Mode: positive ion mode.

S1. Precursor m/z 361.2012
Major, over 50%: m/z 361.2001 [C21H29O5+ precursor]
Moderate, 10 to 50%: m/z 81.0701 [C6H9+]	91.0544 [C7H7+]	95.0856 [C7H11+]	107.0856 [C8H11+]	109.0649 [C7H9O+]	119.0856 [C9H11+]	171.1172 [C13H15+ (C8H14O5 lost)]	269.1538 [C18H21O2+ (C3H8O3 lost)]	283.1697 [C19H23O2+ (C2H6O3 lost)]	301.1801 [C19H25O3+ (C2H4O2 lost)]	315.1960 [C20H27O3+ (CH2O2 lost)]	329.1751 [C20H25O4+ (CH4O lost)]	343.1904 [C21H27O4+ (H2O lost)]
Call: The ion is C21H29O5+. RT = 564 s

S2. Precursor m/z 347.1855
Major, over 50%: m/z 347.1846 [C20H27O5+ precursor]
Moderate, 10 to 50%: m/z 107.0857 [C8H11+]	145.1014 [C11H13+]	157.1014 [C12H13+ (C8H14O5 lost)]	159.1169 [C12H15+ (C8H12O5 lost)]	171.1169 [C13H15+ (C7H12O5 lost)]	173.0964 [C12H13O+ (C8H14O4 lost)]	185.1327 [C14H17+ (C6H10O5 lost)]	269.1538 [C18H21O2+ (C2H6O3 lost)]	283.1692 [C19H23O2+ (CH2O2 + H2O lost)]	287.1646 [C18H23O3+ (C2H4O2 lost)]	301.1802 [C19H25O3+ (CH2O2 lost)]	329.1749 [C20H25O4+ (H2O lost)]	329.2118
Call: The ion is C20H27O5+. RT = 543 s

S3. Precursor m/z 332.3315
Major, over 50%: m/z 332.3320 [C23H42N+ precursor]
Moderate, 10 to 50%: m/z 91.0544 [C7H7+]	240.2689 [C16H34N+ (C7H8 lost)]
Minor, up to 10%: m/z 98.9843	119.0857 [C9H11+]	191.1070	251.1260	314.1828
Call: The ion is C23H42N+. Likely class: Benzene and substituted derivatives. RT = 562 s

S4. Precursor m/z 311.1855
Major, over 50%: m/z 209.1172 [C12H17O3+ (C5H10O2 lost)]	237.1118 [C13H17O4+ (C4H10O lost)]	251.1644 [C15H23O3+ (C2H4O2 lost)]
Moderate, 10 to 50%: m/z 81.0701 [C6H9+]	95.0856 [C7H11+]	98.9843	107.0857 [C8H11+]	109.1013 [C8H13+]	121.1014 [C9H13+ (C8H14O5 lost)]	123.0805 [C8H11O+ (C9H16O4 lost)]	123.1170 [C9H15+ (C8H12O5 lost)]	181.0861 [C10H13O3+ (C7H14O2 lost)]	207.1378 [C13H19O2+ (C4H8O3 lost)]	293.1756 [C17H25O4+ (H2O lost)]
Call: The ion is C17H27O5+. RT = 559 s

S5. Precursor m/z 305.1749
Major, over 50%: m/z 163.0756 [C10H11O2+ (C8H14O2 lost)]	287.1646 [C18H23O3+ (H2O lost)]	305.1735 [C18H25O4+ precursor]
Moderate, 10 to 50%: m/z 107.0856 [C8H11+ (C10H14O4 lost)]	109.0649 [C7H9O+ (C11H16O3 lost)]	119.0857 [C9H11+ (C9H14O4 lost)]	125.0963 [C8H13O+ (C10H12O3 lost)]	145.1014 [C11H13+ (C7H12O4 lost)]	157.1014 [C12H13+ (C6H12O4 lost)]	159.1170 [C12H15+ (C6H10O4 lost)]	227.1434 [C16H19O+ (C2H6O3 lost)]	245.1538 [C16H21O2+ (C2H4O2 lost)]	259.1697 [C17H23O2+ (CH2O2 lost)]	287.2003
Call: The ion is C18H25O4+. RT = 550 s

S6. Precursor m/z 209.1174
Major, over 50%: m/z 113.0598 [C6H9O2+ (C6H8O lost)]	163.1119 [C11H15O+ (CH2O2 lost)]	209.1172 [C12H17O3+ precursor]
Moderate, 10 to 50%: m/z 93.0700 [C7H9+ (C5H8O3 lost)]	107.0857 [C8H11+ (C4H6O3 lost)]	121.0649 [C8H9O+ (C4H8O2 lost)]	121.1013 [C9H13+ (C3H4O3 lost)]	135.0806 [C9H11O+ (C3H6O2 lost)]	135.1169 [C10H15+ (C2H2O3 lost)]	136.0884 [C9H12O+•]	145.1014 [C11H13+ (CH2O2 + H2O lost)]	149.0963 [C10H13O+ (C2H4O2 lost)]	149.1326	191.1068 [C12H15O2+ (H2O lost)]
Call: The ion is C12H17O3+. May be an in-source fragment of S4. RT = 558 s

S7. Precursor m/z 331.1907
Major, over 50%: m/z 331.1898 [C20H27O4+ precursor]
Moderate, 10 to 50%: m/z 95.0856 [C7H11+]	107.0856 [C8H11+]	119.0856 [C9H11+]	121.1014 [C9H13+]	133.1012 [C10H13+ (C10H14O4 lost)]	157.1012 [C12H13+ (C8H14O4 lost)]	159.1171 [C12H15+ (C8H12O4 lost)]	225.1280 [C16H17O+ (C4H10O3 lost)]	267.1748 [C19H23O+ (CH2O2 + H2O lost)]	271.1693 [C18H23O2+ (C2H4O2 lost)]	285.1853 [C19H25O2+ (CH2O2 lost)]	295.1693 [C20H23O2+ (2 H2O lost)]	313.1802 [C20H25O3+ (H2O lost)]
Call: The ion is C20H27O4+. RT = 552 s

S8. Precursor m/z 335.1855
Major, over 50%: m/z 257.1540 [C17H21O2+ (C2H6O3 lost)]	335.1844 [C19H27O5+ precursor]
Moderate, 10 to 50%: m/z 107.0856 [C8H11+]	109.1013 [C8H13+]	119.0858 [C9H11+]	123.0806 [C8H11O+]	145.1014 [C11H13+ (C8H14O5 lost)]	157.1013 [C12H13+ (C7H14O5 lost)]	243.1383 [C16H19O2+ (C3H8O3 lost)]	271.1693 [C18H23O2+ (CH2O2 + H2O lost)]	285.1490 [C18H21O3+ (CH6O2 lost)]	303.1598 [C18H23O4+ (CH4O lost)]	317.1750 [C19H25O4+ (H2O lost)]	317.2116
Call: The ion is C19H27O5+. RT = 546 s

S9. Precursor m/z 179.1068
Major, over 50%: m/z 137.0962 [C9H13O+ (C2H2O lost)]	179.1068 [C11H15O2+ precursor]
Moderate, 10 to 50%: m/z 133.1013 [C10H13+ (CH2O2 lost)]	161.0962 [C11H13O+ (H2O lost)]
Minor, up to 10%: m/z 93.0700	95.0856 [C7H11+ (C4H4O2 lost)]	105.0700 [C8H9+ (C3H6O2 lost)]	109.0649 [C7H9O+ (C4H6O lost)]	109.1013 [C8H13+ (C3H2O2 lost)]	119.0856 [C9H11+ (C2H4O2 lost)]	121.1012 [C9H13+ (C2H2O2 lost)]	136.0884	143.0857 [C11H11+ (2 H2O lost)]	161.1323
Call: The ion is C11H15O2+. Likely class: Organooxygen compounds. RT = 560 s

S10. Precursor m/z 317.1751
Major, over 50%: m/z 317.1743 [C19H25O4+ precursor]
Moderate, 10 to 50%: m/z 95.0857 [C7H11+]	107.0856 [C8H11+]	109.1013 [C8H13+]	119.0857 [C9H11+ (C10H14O4 lost)]	133.1013 [C10H13+ (C9H12O4 lost)]	145.1013 [C11H13+ (C8H12O4 lost)]	159.1171 [C12H15+ (C7H10O4 lost)]	183.1171 [C14H15+ (C5H10O4 lost)]	197.1328 [C15H17+ (C4H8O4 lost)]	257.1539 [C17H21O2+ (C2H4O2 lost)]	271.1694 [C18H23O2+ (CH2O2 lost)]	299.1645 [C19H23O3+ (H2O lost)]	299.2005
Call: The ion is C19H25O4+. RT = 553 s

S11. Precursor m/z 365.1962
Major, over 50%: m/z 89.0598 [C4H9O2+]	347.1858 [C20H27O5+ (H2O lost)]	365.1947 [C20H29O6+ precursor]
Moderate, 10 to 50%: m/z 107.0857 [C8H11+]	109.0649 [C7H9O+]	109.1013 [C8H13+]	119.0856 [C9H11+]	121.1011 [C9H13+]	123.0806 [C8H11O+]	133.1012 [C10H13+]	135.0806 [C9H11O+]	183.1383 [C11H19O2+ (C9H10O4 lost)]	287.1645 [C18H23O3+ (C2H6O3 lost)]	315.1594 [C19H23O4+ (CH6O2 lost)]
Call: Ion C20H29O6+, likely [M+H]+ of C20H28O6; structure open. RT = 540 s

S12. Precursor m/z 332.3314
Major, over 50%: m/z 332.3319 [C23H42N+ precursor]
Moderate, 10 to 50%: m/z 91.0543 [C7H7+]	240.2689 [C16H34N+ (C7H8 lost)]
Minor, up to 10%: m/z 95.0857	107.0854	119.0856 [C9H11+]	136.1121 [C9H14N+ (C14H28 lost)]	272.1714	286.1878	291.1574	297.1512	297.1786	314.1816	315.1598
Call: Benzyl-dimethyl-tetradecylammonium, CCCCCCCCCCCCCC[N+](C)(C)Cc1ccccc1 or a close isomer (C23H42N, [M]+). Likely class: Benzene and substituted derivatives. RT = 549 s.
Structure candidates for C23H42N [M]+, most likely first: Benzyl-dimethyl-tetradecylammonium, CCCCCCCCCCCCCC[N+](C)(C)Cc1ccccc1 0.92 | none of these 0.08

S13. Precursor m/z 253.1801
Major, over 50%: m/z 107.0856 [C8H11+ (C7H14O3 lost)]	135.0805 [C9H11O+ (C6H14O2 lost)]	217.1591 [C15H21O+ (2 H2O lost)]	235.1695 [C15H23O2+ (H2O lost)]
Moderate, 10 to 50%: m/z 83.0857 [C6H11+ (C9H14O3 lost)]	109.1013 [C8H13+ (C7H12O3 lost)]	123.0805 [C8H11O+ (C7H14O2 lost)]	133.1013 [C10H13+ (C5H12O3 lost)]	137.0963 [C9H13O+ (C6H12O2 lost)]	159.1170 [C12H15+ (C3H10O3 lost)]	175.1482 [C13H19+ (C2H6O3 lost)]	177.1275 [C12H17O+ (C3H8O2 lost)]	193.1588 [C13H21O+ (C2H4O2 lost)]	253.1809 [C15H25O3+ precursor]
Call: The ion is C15H25O3+. RT = 540 s

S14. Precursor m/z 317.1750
Major, over 50%: m/z 317.1743 [C19H25O4+ precursor]
Moderate, 10 to 50%: m/z 107.0857 [C8H11+]	109.1013 [C8H13+]	119.0858 [C9H11+ (C10H14O4 lost)]	133.1014 [C10H13+ (C9H12O4 lost)]	145.1014 [C11H13+ (C8H12O4 lost)]	157.1017 [C12H13+ (C7H12O4 lost)]	183.1172 [C14H15+ (C5H10O4 lost)]	197.1329 [C15H17+ (C4H8O4 lost)]	211.1485 [C16H19+ (C3H6O4 lost)]	257.1542 [C17H21O2+ (C2H4O2 lost)]	271.1696 [C18H23O2+ (CH2O2 lost)]	299.1650 [C19H23O3+ (H2O lost)]	299.2012
Call: The ion is C19H25O4+. RT = 538 s

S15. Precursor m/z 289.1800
Major, over 50%: m/z 289.1800 [C18H25O3+ precursor]
Moderate, 10 to 50%: m/z 109.0649 [C7H9O+ (C11H16O2 lost)]	133.1013 [C10H13+ (C8H12O3 lost)]	145.1012 [C11H13+ (C7H12O3 lost)]	151.0756 [C9H11O2+ (C9H14O lost)]	159.1170 [C12H15+ (C6H10O3 lost)]	171.1171 [C13H15+ (C5H10O3 lost)]	187.1120 [C13H15O+ (C5H10O2 lost)]	189.1274 [C13H17O+ (C5H8O2 lost)]	207.1381 [C13H19O2+ (C5H6O lost)]	229.1225 [C15H17O2+ (C3H8O lost)]	229.1587 [C16H21O+ (C2H4O2 lost)]	243.1749 [C17H23O+ (CH2O2 lost)]	271.1695 [C18H23O2+ (H2O lost)]
Call: The ion is C18H25O3+. RT = 538 s

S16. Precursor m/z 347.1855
Major, over 50%: m/z 347.1847 [C20H27O5+ precursor]
Moderate, 10 to 50%: m/z 107.0856 [C8H11+]	119.0856 [C9H11+]	159.1170 [C12H15+ (C8H12O5 lost)]	171.1172 [C13H15+ (C7H12O5 lost)]	255.1383 [C17H19O2+ (C3H8O3 lost)]	255.1748 [C18H23O+ (C2H4O4 lost)]	269.1542 [C18H21O2+ (C2H6O3 lost)]	283.1696 [C19H23O2+ (CH2O2 + H2O lost)]	287.1646 [C18H23O3+ (C2H4O2 lost)]	301.1803 [C19H25O3+ (CH2O2 lost)]	311.1635 [C20H23O3+ (2 H2O lost)]	315.1594 [C19H23O4+ (CH4O lost)]	329.1751 [C20H25O4+ (H2O lost)]
Call: The ion is C20H27O5+. RT = 549 s

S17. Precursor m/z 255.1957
Major, over 50%: m/z 109.1013 [C8H13+ (C7H14O3 lost)]	191.1795 [C14H23+ (CH2O2 + H2O lost)]	219.1747 [C15H23O+ (2 H2O lost)]	237.1852 [C15H25O2+ (H2O lost)]
Moderate, 10 to 50%: m/z 85.0649 [C5H9O+ (C10H18O2 lost)]	95.0856 [C7H11+ (C8H16O3 lost)]	107.0856 [C8H11+ (C7H16O3 lost)]	113.0598 [C6H9O2+ (C9H18O lost)]	121.1013 [C9H13+ (C6H14O3 lost)]	135.1169 [C10H15+ (C5H12O3 lost)]	137.0962 [C9H13O+ (C6H14O2 lost)]	161.1326 [C12H17+ (C3H10O3 lost)]	177.1639 [C13H21+ (C2H6O3 lost)]	179.1431 [C12H19O+ (C3H8O2 lost)]
Call: The ion is C15H27O3+. RT = 551 s

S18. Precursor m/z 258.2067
Major, over 50%: m/z 226.1802 [C13H24NO2+ (CH4O lost)]
Moderate, 10 to 50%: m/z 81.0700 [C6H9+ (C8H19NO3 lost)]	163.1481 [C12H19+ (C2H9NO3 lost)]	180.1746 [C12H22N+ (C2H6O3 lost)]	181.1586 [C12H21O+ (C2H7NO2 lost)]
Minor, up to 10%: m/z 83.0856 [C6H11+ (C8H17NO3 lost)]	93.0699 [C7H9+ (C7H19NO3 lost)]	95.0855 [C7H11+ (C7H17NO3 lost)]	97.1012 [C7H13+ (C7H15NO3 lost)]	107.0855 [C8H11+ (C6H17NO3 lost)]	121.1012 [C9H13+ (C5H15NO3 lost)]	173.1325 [C13H17+ (CH11NO3 lost)]	198.1852 [C12H24NO+ (C2H4O2 lost)]	208.1695 [C13H22NO+ (CH6O2 lost)]
Call: The ion is C14H28NO3+. Likely class: Fatty Acyls. RT = 545 s

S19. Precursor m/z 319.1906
Major, over 50%: m/z 319.1896 [C19H27O4+ precursor]
Moderate, 10 to 50%: m/z 95.0856 [C7H11+]	107.0857 [C8H11+]	109.0650 [C7H9O+]	119.0857 [C9H11+]	121.1013 [C9H13+ (C10H14O4 lost)]	157.1015 [C12H13+ (C7H14O4 lost)]	171.1171 [C13H15+ (C6H12O4 lost)]	185.1329 [C14H17+ (C5H10O4 lost)]	199.1121 [C14H15O+ (C5H12O3 lost)]	259.1331 [C16H19O3+ (C3H8O lost)]	259.1700 [C17H23O2+ (C2H4O2 lost)]	273.1854 [C18H25O2+ (CH2O2 lost)]	301.1802 [C19H25O3+ (H2O lost)]
Call: The ion is C19H27O4+. RT = 558 s

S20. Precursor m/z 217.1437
Major, over 50%: m/z 97.1013 [C7H13+ (C4H8O4 lost)]	125.0963 [C8H13O+ (C3H8O3 lost)]	203.1279 [C10H19O4+ (CH2 lost)]
Moderate, 10 to 50%: m/z 83.0858 [C6H11+ (C5H10O4 lost)]	107.0856 [C8H11+ (C3H10O4 lost)]	135.0806 [C9H11O+ (C2H10O3 lost)]	153.0912 [C9H13O2+ (C2H8O2 lost)]	157.1016	171.1171
Minor, up to 10%: m/z 79.0545 [C6H7+ (C5H14O4 lost)]	93.0700 [C7H9+ (C4H12O4 lost)]	143.0858	157.1222 [C9H17O2+ (C2H4O2 lost)]	175.1118
Call: Ion C11H21O4+, likely [M+H]+ of C11H20O4; structure open. Likely class: Fatty Acyls. RT = 559 s.
Structure candidates for C11H20O4 [M+H]+, most likely first: Dimethyl azelate, COC(=O)CCCCCCCC(=O)OC 0.56 | 10-Methoxy-10-oxodecanoic acid, COC(=O)CCCCCCCCC(=O)O 0.04 | none of these 0.40

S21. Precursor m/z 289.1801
Major, over 50%: m/z 289.1800 [C18H25O3+ precursor]
Moderate, 10 to 50%: m/z 88.0758	119.0857 [C9H11+ (C9H14O3 lost)]	121.1013 [C9H13+ (C9H12O3 lost)]	133.1013 [C10H13+ (C8H12O3 lost)]	145.1014 [C11H13+ (C7H12O3 lost)]	149.0600 [C9H9O2+ (C9H16O lost)]	171.1171 [C13H15+ (C5H10O3 lost)]	183.1169 [C14H15+ (C4H10O3 lost)]	187.1121 [C13H15O+ (C5H10O2 lost)]	229.1233 [C15H17O2+ (C3H8O lost)]	229.1589 [C16H21O+ (C2H4O2 lost)]	243.1747 [C17H23O+ (CH2O2 lost)]	271.1695 [C18H23O2+ (H2O lost)]
Call: The ion is C18H25O3+. RT = 564 s

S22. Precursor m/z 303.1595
Major, over 50%: m/z 303.1588 [C18H23O4+ precursor]
Moderate, 10 to 50%: m/z 95.0856 [C7H11+]	107.0857 [C8H11+ (C10H12O4 lost)]	119.0856 [C9H11+ (C9H12O4 lost)]	133.1013 [C10H13+ (C8H10O4 lost)]	157.1014 [C12H13+ (C6H10O4 lost)]	161.0963 [C11H13O+ (C7H10O3 lost)]	171.1168 [C13H15+ (C5H8O4 lost)]	197.1328 [C15H17+ (C3H6O4 lost)]	225.1284 [C16H17O+ (C2H6O3 lost)]	243.1382 [C16H19O2+ (C2H4O2 lost)]	257.1539 [C17H21O2+ (CH2O2 lost)]	285.1491 [C18H21O3+ (H2O lost)]	285.1852
Call: The ion is C18H23O4+. RT = 540 s

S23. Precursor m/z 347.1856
Major, over 50%: m/z 123.0806 [C8H11O+]	347.1843 [C20H27O5+ precursor]
Moderate, 10 to 50%: m/z 95.0857 [C7H11+]	107.0857 [C8H11+]	109.1013 [C8H13+]	119.0857 [C9H11+]	121.1014 [C9H13+]	145.1013 [C11H13+]	159.1171 [C12H15+ (C8H12O5 lost)]	161.0963 [C11H13O+ (C9H14O4 lost)]	162.1042 [C11H14O+•]	163.1121 [C11H15O+ (C9H12O4 lost)]	329.1747 [C20H25O4+ (H2O lost)]	329.2121
Call: The ion is C20H27O5+. RT = 559 s

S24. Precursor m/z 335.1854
Major, over 50%: m/z 335.1845 [C19H27O5+ precursor]
Moderate, 10 to 50%: m/z 95.0857 [C7H11+]	107.0857 [C8H11+]	119.0858 [C9H11+]	121.1014 [C9H13+]	133.1013 [C10H13+]	171.1169 [C13H15+ (C6H12O5 lost)]	257.1540 [C17H21O2+ (C2H6O3 lost)]	271.1699 [C18H23O2+ (CH2O2 + H2O lost)]	275.1645 [C17H23O3+ (C2H4O2 lost)]	289.1798 [C18H25O3+ (CH2O2 lost)]	303.1601 [C18H23O4+ (CH4O lost)]	317.1753 [C19H25O4+ (H2O lost)]	317.2119
Call: The ion is C19H27O5+. RT = 538 s

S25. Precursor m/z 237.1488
Major, over 50%: m/z 113.0235 [C5H5O3+ (C9H16 lost)]
Moderate, 10 to 50%: m/z 95.0857 [C7H11+ (C7H10O3 lost)]	107.0857 [C8H11+ (C6H10O3 lost)]	121.1014 [C9H13+ (C5H8O3 lost)]	125.1327 [C9H17+ (C5H4O3 lost)]	137.0599 [C8H9O2+ (C6H12O lost)]	159.1171 [C12H15+ (C2H6O3 lost)]	177.1277 [C12H17O+ (C2H4O2 lost)]	219.1384 [C14H19O2+ (H2O lost)]	237.1485 [C14H21O3+ precursor]
Minor, up to 10%: m/z 85.0286 [C4H5O2+ (C10H16O lost)]	109.1014 [C8H13+ (C6H8O3 lost)]	155.0704 [C8H11O3+ (C6H10 lost)]	205.1225 [C13H17O2+ (CH4O lost)]
Call: The ion is C14H21O3+. RT = 562 s

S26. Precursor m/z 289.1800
Major, over 50%: m/z 289.1799 [C18H25O3+ precursor]
Moderate, 10 to 50%: m/z 95.0857 [C7H11+ (C11H14O3 lost)]	109.0649 [C7H9O+ (C11H16O2 lost)]	119.0857 [C9H11+ (C9H14O3 lost)]	133.1013 [C10H13+ (C8H12O3 lost)]	145.1012 [C11H13+ (C7H12O3 lost)]	159.1171 [C12H15+ (C6H10O3 lost)]	171.1167 [C13H15+ (C5H10O3 lost)]	187.1119 [C13H15O+ (C5H10O2 lost)]	229.1224 [C15H17O2+ (C3H8O lost)]	229.1588 [C16H21O+ (C2H4O2 lost)]	243.1749 [C17H23O+ (CH2O2 lost)]	271.1337	271.1696 [C18H23O2+ (H2O lost)]
Call: The ion is C18H25O3+. RT = 552 s

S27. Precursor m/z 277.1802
Major, over 50%: m/z 171.1381 [C10H19O2+ (C7H6O lost)]	277.1797 [C17H25O3+ precursor]
Moderate, 10 to 50%: m/z 123.0805 [C8H11O+ (C9H14O2 lost)]	161.0962 [C11H13O+ (C6H12O2 lost)]	203.1069 [C13H15O2+ (C4H10O lost)]	217.1228 [C14H17O2+ (C3H8O lost)]	231.1382 [C15H19O2+ (C2H6O lost)]	235.1695 [C15H23O2+ (C2H2O lost)]	259.1332	259.1693 [C17H23O2+ (H2O lost)]
Minor, up to 10%: m/z 107.0857 [C8H11+ (C9H14O3 lost)]	133.1013 [C10H13+ (C7H12O3 lost)]	171.1172 [C13H15+ (C4H10O3 lost)]	175.1119 [C12H15O+ (C5H10O2 lost)]
Call: The ion is C17H25O3+. RT = 542 s

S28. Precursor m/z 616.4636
Major, over 50%: m/z 117.0912 [C6H13O2+]
Moderate, 10 to 50%: m/z 115.0755 [C6H11O2+]	175.1331 [C9H19O3+]	233.1752 [C12H25O4+]
Minor, up to 10%: m/z 99.0806 [C6H11O+]	101.0962 [C6H13O+]	131.0704 [C6H11O3+]	145.0861 [C7H13O3+]	291.2169	447.3487
Call: PPG (10), CC(O)COC(C)COC(C)COC(C)COC(C)COC(C)COC(C)COC(C)COC(C)COC(C)CO or a close isomer (C30H62O11, [M+NH4]+). Likely class: Organooxygen compounds. RT = 543 s.
Structure candidates for C30H62O11 [M+NH4]+, most likely first: PPG (10), CC(O)COC(C)COC(C)COC(C)COC(C)COC(C)COC(C)COC(C)COC(C)COC(C)CO 0.48 | CC(O)COC(C)COC(C)COC(C)COC(C)COCC(C)OCC(C)OCC(C)OCC(C)OCC(C)O 0.10 | none of these 0.42

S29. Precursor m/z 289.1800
Major, over 50%: m/z 271.1695 [C18H23O2+ (H2O lost)]	289.1799 [C18H25O3+ precursor]
Moderate, 10 to 50%: m/z 95.0856 [C7H11+ (C11H14O3 lost)]	107.0855 [C8H11+ (C10H14O3 lost)]	109.0649 [C7H9O+ (C11H16O2 lost)]	121.1013 [C9H13+ (C9H12O3 lost)]	133.1013 [C10H13+ (C8H12O3 lost)]	145.1014 [C11H13+ (C7H12O3 lost)]	149.0599 [C9H9O2+ (C9H16O lost)]	187.1120 [C13H15O+ (C5H10O2 lost)]	211.1483 [C16H19+ (C2H6O3 lost)]	229.1224 [C15H17O2+ (C3H8O lost)]	229.1586 [C16H21O+ (C2H4O2 lost)]	243.1745 [C17H23O+ (CH2O2 lost)]
Call: The ion is C18H25O3+. RT = 546 s

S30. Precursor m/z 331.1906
Major, over 50%: m/z 331.1904 [C20H27O4+ precursor]
Moderate, 10 to 50%: m/z 109.1013 [C8H13+]	111.1171 [C8H15+]	119.0858 [C9H11+]	159.0806 [C11H11O+ (C9H16O3 lost)]	169.1011 [C13H13+ (C7H14O4 lost)]	173.0961 [C12H13O+ (C8H14O3 lost)]	185.0964 [C13H13O+ (C7H14O3 lost)]	189.0911 [C12H13O2+ (C8H14O2 lost)]	211.1121 [C15H15O+ (C5H12O3 lost)]	267.1749 [C19H23O+ (CH2O2 + H2O lost)]	271.1693 [C18H23O2+ (C2H4O2 lost)]	285.1853 [C19H25O2+ (CH2O2 lost)]	313.1803 [C20H25O3+ (H2O lost)]
Call: The ion is C20H27O4+. RT = 538 s

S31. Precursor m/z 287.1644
Major, over 50%: m/z 287.1645 [C18H23O3+ precursor]
Moderate, 10 to 50%: m/z 83.0493 [C5H7O+]	95.0856 [C7H11+ (C11H12O3 lost)]	109.1013 [C8H13+ (C10H10O3 lost)]	119.0856 [C9H11+ (C9H12O3 lost)]	121.1012 [C9H13+ (C9H10O3 lost)]	137.0962 [C9H13O+ (C9H10O2 lost)]	149.0599 [C9H9O2+ (C9H14O lost)]	157.1014 [C12H13+ (C6H10O3 lost)]	159.1170 [C12H15+ (C6H8O3 lost)]	227.1434 [C16H19O+ (C2H4O2 lost)]	241.1593 [C17H21O+ (CH2O2 lost)]	245.1541 [C16H21O2+ (C2H2O lost)]	269.1540 [C18H21O2+ (H2O lost)]
Call: The ion is C18H23O3+. RT = 553 s

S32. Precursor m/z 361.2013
Major, over 50%: m/z 361.2002 [C21H29O5+ precursor]
Moderate, 10 to 50%: m/z 81.0702 [C6H9+]	95.0857 [C7H11+]	107.0857 [C8H11+]	119.0857 [C9H11+]	121.1012 [C9H13+]	145.1013 [C11H13+]	157.1014 [C12H13+]	159.1167 [C12H15+]	283.1700 [C19H23O2+ (C2H6O3 lost)]	311.1649 [C20H23O3+ (CH6O2 lost)]	315.1958 [C20H27O3+ (CH2O2 lost)]	329.1756 [C20H25O4+ (CH4O lost)]	343.1911 [C21H27O4+ (H2O lost)]
Call: The ion is C21H29O5+. RT = 539 s

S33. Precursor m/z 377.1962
Major, over 50%: m/z 377.1943 [C21H29O6+ precursor]
Moderate, 10 to 50%: m/z 95.0856 [C7H11+]	107.0856 [C8H11+]	109.0649 [C7H9O+]	119.0856 [C9H11+]	121.1013 [C9H13+]	133.1013 [C10H13+]	145.1016 [C11H13+]	157.1014 [C12H13+]	171.1170 [C13H15+]	299.1649 [C19H23O3+ (C2H6O3 lost)]	331.1904 [C20H27O4+ (CH2O2 lost)]	345.1698 [C20H25O5+ (CH4O lost)]	359.1852 [C21H27O5+ (H2O lost)]
Call: The ion is C21H29O6+. Likely class: Prenol lipids. RT = 539 s

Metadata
Source given for the study: environmental samples
Mass spectrometer: Q Exactive
Preparation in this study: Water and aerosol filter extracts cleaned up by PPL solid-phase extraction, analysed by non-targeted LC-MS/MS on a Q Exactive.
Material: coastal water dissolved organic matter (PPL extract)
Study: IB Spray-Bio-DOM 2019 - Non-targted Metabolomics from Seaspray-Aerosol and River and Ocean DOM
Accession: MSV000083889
